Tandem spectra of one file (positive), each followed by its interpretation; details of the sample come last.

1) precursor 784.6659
MINOR [≤ 10 %]: 184.0730, 586.5936 [C40H76NO+], 622.6140 [C40H80NO3+]
MAJOR [> 10 %]: 264.2692 [C18H34N+], 604.6035 [C40H78NO2+], 641.5866 [C43H77O3+], 643.5962, 766.6573 [C46H88NO7+], 782.5974, 784.6615 [precursor]
What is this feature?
Ion C46H90NO8+, likely [M+H]+ of C46H89NO8; structure open. Class: Sphingolipids. Estimated probability 0.98. Eluted at 478 s.

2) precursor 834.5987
MINOR [≤ 10 %]: 795.6791
MAJOR [> 10 %]: 184.0734 [C5H15NO4P+], 813.6837, 834.5995 [precursor]
What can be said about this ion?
Level 3: PC 40:6 | C48H84NO8P | [M+H]+. Sum composition; the individual chains are not resolved. Eluted at 478 s.

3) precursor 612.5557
MINOR [≤ 10 %]: 595.5298 [C37H71O5+]
MAJOR [> 10 %]: 313.2750 [C19H37O3+], 339.2901 [C21H39O3+], 577.5206 [C37H69O4+], 612.5585 [precursor]
Identity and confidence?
Lipid: DG 16:0_18:1 (C37H70O5, [M+NH4]+). Chain lengths come from the fragments; sn-positions and double-bond positions are open. Eluted at 482 s.

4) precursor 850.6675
MINOR [≤ 10 %]: 663.5685 [C38H80O6P+], 666.6403 [C42H84NO4+], 684.6511, 787.5638, 788.6094, 791.6078, 792.6401, 835.6663
MAJOR [> 10 %]: 184.0726 [C5H15NO4P+], 846.6364, 850.6691 [precursor]
What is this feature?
[M+H]+ of PC O-42:5, C50H92NO7P (rule-based lipid annotation). Only the total of carbons and double bonds is known. Eluted at 483 s.

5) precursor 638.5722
MINOR [≤ 10 %]: 621.5453 [C39H73O5+]
MAJOR [> 10 %]: 339.2901 [C21H39O3+], 603.5353 [C39H71O4+], 638.5722 [precursor]
Identity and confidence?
[M+NH4]+ of DG 18:1_18:1, C39H72O5 (rule-based lipid annotation). Chain lengths come from the fragments; sn-positions and double-bond positions are open. Eluted at 485 s.

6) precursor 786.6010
MINOR [≤ 10 %]: 760.5830 [C42H83NO8P+]
MAJOR [> 10 %]: 184.0731 [C5H15NO4P+], 762.5977, 786.6015 [precursor]
What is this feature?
PC 36:2, C44H84NO8P, [M+H]+; phosphatidylcholine by its class-specific fragments. Eluted at 488 s.

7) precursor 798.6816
MINOR [≤ 10 %]: 184.0728, 636.6281 [C41H82NO3+]
MAJOR [> 10 %]: 264.2682 [C18H34N+], 600.6101 [C41H78NO+], 618.6183 [C41H80NO2+], 780.6721 [C47H90NO7+], 782.5692, 798.6818 [precursor]
Annotation?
Ion C47H92NO8+, likely [M+H]+ of C47H91NO8; structure open. Class: Sphingolipids. Estimated probability 0.97. Eluted at 490 s.

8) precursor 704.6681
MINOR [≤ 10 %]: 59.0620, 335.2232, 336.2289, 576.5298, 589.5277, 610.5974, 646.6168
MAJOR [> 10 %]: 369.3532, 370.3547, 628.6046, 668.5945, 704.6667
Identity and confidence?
Unknown. Eluted at 493 s.

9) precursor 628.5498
MINOR [≤ 10 %]: 57.0706 [C4H9+], 109.0998, 183.1739 [C12H23O+], 227.1863, 309.2831, 495.4483, 626.5511
MAJOR [> 10 %]: 355.2815, 383.3170 [C23H43O4+], 411.3481 [C25H47O4+], 439.3786 [C27H51O4+], 467.4126 [C29H55O4+], 628.5507 [precursor]
What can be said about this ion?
Level 3: TG 34:0 | C37H70O6 | [M+NH4]+. Eluted at 499 s.

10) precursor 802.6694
MINOR [≤ 10 %]: 264.2675 [C18H34N+], 614.6239 [C42H80NO+], 776.6498 [C44H91NO7P+], 794.6078
MAJOR [> 10 %]: 184.0725 [C5H15NO4P+], 794.6876, 802.6691 [precursor]
What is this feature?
[M+H]+ of PC O-38:1, C46H92NO7P (rule-based lipid annotation). Eluted at 506 s.

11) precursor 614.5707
MINOR [≤ 10 %]: 591.5033
MAJOR [> 10 %]: 313.2744 [C19H37O3+], 327.2885 [C20H39O3+], 341.3045 [C21H41O3+], 579.5332 [C37H71O4+], 591.3920, 614.5695 [precursor]
Which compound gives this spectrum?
Lipid: DG 34:0 (C37H72O5, [M+NH4]+). Eluted at 508 s.

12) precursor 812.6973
MINOR [≤ 10 %]: 591.3945, 650.6438 [C42H84NO3+]
MAJOR [> 10 %]: 184.0727 [C9H12O4+•], 264.2675 [C18H34N+], 579.5317 [C37H71O4+], 614.6212 [C42H80NO+], 632.6333 [C42H82NO2+], 671.6298 [C45H83O3+], 794.6859 [C48H92NO7+]
What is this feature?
Ion C48H94NO8+, likely [M+H]+ of C48H93NO8; structure open. Class: Sphingolipids. Estimated probability 0.97. Eluted at 509 s.

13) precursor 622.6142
MINOR [≤ 10 %]: 282.2790 [C18H36NO+], 586.5922 [C40H76NO+]
MAJOR [> 10 %]: 264.2689 [C18H34N+], 604.6039 [C40H78NO2+], 622.6120 [precursor]
Best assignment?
Head-group and chain ions give ceramide: Cer 18:1;O2/22:0, C40H79NO3, [M+H]+. Eluted at 510 s.

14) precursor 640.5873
MINOR [≤ 10 %]: 282.2793 [C18H36NO+], 612.6080, 623.5620 [C39H75O5+]
MAJOR [> 10 %]: 264.2693 [C18H34N+], 339.2899 [C21H39O3+], 341.3051 [C21H41O3+], 604.6041, 605.5502 [C39H73O4+], 630.6178, 640.5864 [precursor]
What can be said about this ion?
Composition C39H78NO5+; not identified further. Class: Glycerolipids. Estimated probability 1.00. Eluted at 510 s.

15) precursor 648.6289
MINOR [≤ 10 %]: 282.2791 [C18H36NO+], 605.5500, 612.6083 [C42H78NO+]
MAJOR [> 10 %]: 264.2690 [C18H34N+], 630.6191 [C42H80NO2+], 648.6288 [precursor]
Identity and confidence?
Fragments are those of a ceramide. Mass fits Cer 18:1;O2/24:1, C42H81NO3, as [M+H]+. Eluted at 510 s.

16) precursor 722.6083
MINOR [≤ 10 %]: 319.2263 [C20H31O3+], 670.6091
MAJOR [> 10 %]: 369.3526 [C27H45+], 687.5728 [C47H75O3+], 706.6803, 722.6085 [precursor]
Annotation?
Lipid CE 20:4;O2 (C47H76O4, [M+NH4]+); chains and positions are not fixed. Estimated probability 0.92. Eluted at 511 s.

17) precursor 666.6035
MINOR [≤ 10 %]: 649.5729 [C41H77O5+]
MAJOR [> 10 %]: 339.2884 [C21H39O3+], 367.3207 [C23H43O3+], 631.5645 [C41H75O4+], 644.5917, 645.5391, 645.5967, 666.6038 [precursor]
Annotation?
DG 18:1_20:1, C41H76O5, [M+NH4]+; diacylglycerol by its class-specific fragments. Eluted at 512 s.

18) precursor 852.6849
MINOR [≤ 10 %]: 711.6306 [C47H83O4+], 750.6411, 827.6719
MAJOR [> 10 %]: 184.0728 [C5H15NO4P+], 844.6813, 852.6855 [precursor]
What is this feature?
[M+H]+ of PC O-42:4, C50H94NO7P (rule-based lipid annotation). Only the total of carbons and double bonds is known. Eluted at 514 s.

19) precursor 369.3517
MINOR [≤ 10 %]: 81.0713, 95.0857 [C7H11+], 119.0843, 121.1042, 123.1159 [C9H15+], 133.1021 [C10H13+], 135.1161 [C10H15+], 149.1328 [C11H17+], 159.1161 [C12H15+], 163.1463, 173.1350, 175.1471 [C13H19+], 189.1634 [C14H21+], 201.1646 [C15H21+], 203.1792 [C15H23+], 215.1811 [C16H23+], 217.1938 [C16H25+], 229.1938 [C17H25+], 233.2265 [C17H29+], 243.2080, 245.2311, 257.2256 [C19H29+], 259.2439 [C19H31+], 273.2555, 287.2784
MAJOR [> 10 %]: 147.1171 [C11H15+], 161.1315 [C12H17+], 369.3524 [precursor]
Annotation?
Composition C27H45+; not identified further. Class: Steroids and steroid derivatives. Possibly formed in the source. Estimated probability 1.00. Eluted at 517 s.

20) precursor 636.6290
MINOR [≤ 10 %]: 282.2779 [C18H36NO+], 600.6105 [C41H78NO+]
MAJOR [> 10 %]: 250.2510, 264.2679 [C18H34N+], 369.3523, 618.6173 [C41H80NO2+], 636.6293 [precursor]
Annotation?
[M+H]+ of Cer 18:1;O2/23:0, C41H81NO3 (rule-based lipid annotation). Eluted at 527 s.

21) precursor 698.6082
MINOR [≤ 10 %]: 370.3548, 371.3595, 645.5620 [C45H73O2+], 663.5716 [C45H75O3+]
MAJOR [> 10 %]: 369.3522 [C27H45+], 645.4429, 658.6111, 698.6060 [precursor]
Annotation?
Ion C45H80NO4+, likely [M+NH4]+ of C45H76O4; structure open. Class: Steroids and steroid derivatives. Estimated probability 0.94. Eluted at 528 s.

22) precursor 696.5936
MAJOR [> 10 %]: 293.2108 [C18H29O3+], 311.2218 [C18H31O4+], 369.3523 [C27H45+], 679.5665 [C45H75O4+], 696.5955 [precursor]
Which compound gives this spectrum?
Ion C45H78NO4+, likely [M+NH4]+ of C45H74O4; structure open. Class: Steroids and steroid derivatives. Estimated probability 0.99. Eluted at 533 s.

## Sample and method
Sample metadata: run type: pooled QC
Study: Metabolomics Workbench ST000670 - GNPS - Exposure to high fat diets and bisphenol
